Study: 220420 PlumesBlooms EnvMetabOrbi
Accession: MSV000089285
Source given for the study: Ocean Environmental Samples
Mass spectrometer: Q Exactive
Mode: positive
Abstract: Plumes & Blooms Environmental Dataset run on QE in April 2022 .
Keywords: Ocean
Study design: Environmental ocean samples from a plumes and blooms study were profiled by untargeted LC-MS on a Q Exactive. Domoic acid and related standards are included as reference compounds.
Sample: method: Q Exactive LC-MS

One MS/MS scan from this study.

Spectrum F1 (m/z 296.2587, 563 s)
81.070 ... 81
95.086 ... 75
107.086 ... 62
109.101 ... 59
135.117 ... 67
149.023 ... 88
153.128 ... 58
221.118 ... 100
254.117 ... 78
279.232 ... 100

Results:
F1 (296.2587): Ion formula C18H34NO2+; adduct and structure open.
Peak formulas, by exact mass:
279.232 C18H31O2+ loss of NH3
153.128 C10H17O+ loss of C8H17NO
135.117 C10H15+ loss of C8H19NO2
109.101 C8H13+ loss of C10H21NO2
107.086 C8H11+ loss of C10H23NO2
95.086 C7H11+
81.070 C6H9+
